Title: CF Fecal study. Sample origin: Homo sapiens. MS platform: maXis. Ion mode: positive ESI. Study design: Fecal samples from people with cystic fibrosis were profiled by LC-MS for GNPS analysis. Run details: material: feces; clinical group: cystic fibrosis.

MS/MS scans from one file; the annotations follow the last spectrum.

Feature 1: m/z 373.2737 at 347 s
95.0854 7 C7H11+
105.0690 6 C8H9+
119.0820 9
121.1020 6 C9H13+
129.0547 6 C6H9O3+
131.0835 15
135.1170 7 C10H15+
143.0858 7 C11H11+
148.1187 7
149.0963 7 C10H13O+
155.0847 7 C12H11+
159.1161 9 C12H15+
173.1329 9 C13H17+
174.1338 6
185.1351 9
187.1445 10
195.1371 8 C12H19O2+ (loss of C12H18O)
199.1489 10 C15H19+ (loss of C9H18O3)
209.1515 6
213.1619 9
214.1626 6
215.1817 6
225.1640 6 C17H21+ (loss of C7H16O3)
227.1813 12
261.1832 9 C17H25O2+ (loss of C7H12O)
268.2619 13
303.2317 6 C20H31O2+ (loss of C4H6O)
313.2171 11 C21H29O2+ (loss of C3H8O)
320.2470 6
337.2535 12 C24H33O+ (loss of 2 H2O)
338.2610 7
355.2634 100 C24H35O2+ (loss of H2O)
356.2666 26
357.2719 8
371.3603 6
373.2732 43 C24H37O3+ (precursor)
Feature 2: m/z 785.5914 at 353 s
135.1153 2
147.1170 2
161.1319 4 C12H17+
163.1466 3
175.1475 3
181.1213 2
193.1206 2
195.1375 4
201.1641 2
203.1784 2
215.1793 3
221.1527 3
229.1953 3
243.2085 2
247.1680 5 C16H23O2+
257.2265 3
275.1994 3
339.2665 4
357.2793 100 C24H37O2+
358.2821 27
359.2828 4
375.2890 17 C24H39O3+
376.2918 4
393.2980 3
Feature 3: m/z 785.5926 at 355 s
149.1320 3
161.1326 3
175.1478 3
195.1370 4
215.1797 2
243.2108 2
247.1692 3
257.2250 2
275.1992 3
339.2674 3
357.2791 100 C24H37O2+
358.2820 24
359.2842 3
375.2882 13 C24H39O3+
376.2937 3
393.2975 3
Feature 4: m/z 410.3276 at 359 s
105.0693 2 C8H9+
107.0853 2 C8H11+
109.1003 4 C8H13+
121.0992 6
129.0993 3
130.0836 4
133.1010 3 C10H13+
135.1173 4 C10H15+
147.1158 5 C11H15+
149.1323 5 C11H17+
159.1180 3
161.1305 6
163.1484 2 C12H19+
167.1048 3
173.1327 2
177.1268 2
185.1362 3
187.1473 2 C14H19+
189.1659 3
195.1365 3
201.1634 4 C15H21+
209.1562 2
215.1803 5 C16H23+ (loss of C8H21NO4)
216.1848 3
221.1532 3 C14H21O2+ (loss of C10H23NO2)
243.2121 2
247.1668 3
261.1838 4
321.2558 7 C24H33+ (loss of H11NO4)
339.2685 12 C24H35O+ (loss of H9NO3)
340.2672 2
357.2788 100 C24H37O2+ (loss of 2 H2O + NH3)
358.2830 20
359.2864 5
375.2878 6 C24H39O3+ (loss of H2O + NH3)
376.2955 3
Feature 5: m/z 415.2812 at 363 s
107.0850 2 C8H11+
119.0886 2
121.1040 2
123.1151 2
133.0632 1
147.1177 3 C11H15+
149.1315 3 C11H17+
156.0748 3
161.1313 3 C12H17+
163.1505 2
187.1464 2
189.1615 2
201.1625 3 C15H21+
215.1731 1
229.1893 1
247.1653 2
249.1852 2 C16H25O2+ (loss of C8H15NaO2)
261.1834 2
275.1989 2
339.2659 2
357.2779 40
358.2811 9
359.2844 3
375.2817 4
396.2361 2
397.3057 2
400.9511 2
413.2340 1
415.2822 100 C24H40NaO4+ (precursor)
Feature 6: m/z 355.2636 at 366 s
105.0697 43 C8H9+
107.0853 46 C8H11+
109.1011 71 C8H13+
119.0850 44 C9H11+
121.1013 50 C9H13+
131.0836 20
133.1008 24 C10H13+
135.1164 25 C10H15+
145.1012 34 C11H13+
147.1170 48 C11H15+
149.0959 21 C10H13O+
149.1322 46 C11H17+
159.1173 26 C12H15+ (loss of C12H20O2)
161.1329 30 C12H17+ (loss of C12H18O2)
169.1027 19
173.1335 35
175.1472 20 C13H19+ (loss of C11H16O2)
181.1224 26 C11H17O2+ (loss of C13H18)
189.1623 24
195.1384 22 C12H19O2+ (loss of C12H16)
201.1665 25
207.1361 20
213.1621 23
215.1805 33 C16H23+ (loss of C8H12O2)
217.1956 26 C16H25+ (loss of C8H10O2)
221.1508 44
235.1673 20
243.2113 34 C18H27+ (loss of C6H8O2)
247.1681 38 C16H23O2+ (loss of C8H12)
249.1595 19
261.1868 22
319.2467 25
321.2587 20
337.2534 69 C24H33O+ (loss of H2O)
339.2701 26
355.2635 100 C24H35O2+ (precursor)
Feature 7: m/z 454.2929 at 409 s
97.1004 3
98.9852 4
109.1012 5 C8H13+
123.1143 4
124.0114 2
155.0132 3
179.0479 3
198.0502 4
216.0626 9 C5H15NO6P+
239.2349 3
282.2783 14 C18H36NO+ (loss of C3H9O6P)
313.2737 100 C19H37O3+ (loss of C2H8NO4P)
314.2768 25
315.2763 7
341.1568 3
389.7202 3
393.2380 18 C19H38O6P+ (loss of C2H7NO)
394.2425 4
436.2816 21 C21H43NO6P+ (loss of H2O)
437.2845 6
438.2818 2
454.2923 37 C21H45NO7P+ (precursor)
Feature 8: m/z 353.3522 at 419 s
107.0823 3
336.3264 20 C22H42NO+ (loss of NH3)
337.3300 7
338.3363 3
351.2503 3
353.3524 100 C22H45N2O+ (precursor)

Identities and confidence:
1 (373.2737): Ion formula C24H37O3+; adduct and structure open. Likely class: Steroids and steroid derivatives.
Ranked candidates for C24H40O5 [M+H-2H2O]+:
cholic acid, CC(CCC(=O)O)C1CCC2C3C(O)CC4CC(O)CCC4(C)C3CC(O)C12C: 11%
something else: 89%
2 (785.5914): Ion formula C48H81O8+; adduct and structure open. Likely class: Steroids and steroid derivatives.
3 (785.5926): Ion formula C48H81O8+; adduct and structure open. Likely class: Steroids and steroid derivatives.
4 (410.3276): Deoxycholic acid, C24H40O4, [M+NH4]+, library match (level 2). SMILES C1CC2C(CC(O)C3(C)C(C(C)CCC(=O)O)CCC23)C2(C)CCC(O)CC12
5 (415.2812): Ion formula C24H40NaO4+; adduct and structure open. Likely class: Steroids and steroid derivatives.
6 (355.2636): Ion formula C24H35O2+; adduct and structure open. Likely class: Steroids and steroid derivatives.
7 (454.2929): [M+H]+ of LPE 16:0, C21H44NO7P (rule-based lipid annotation).
8 (353.3522): Ion formula C22H45N2O+; adduct and structure open.
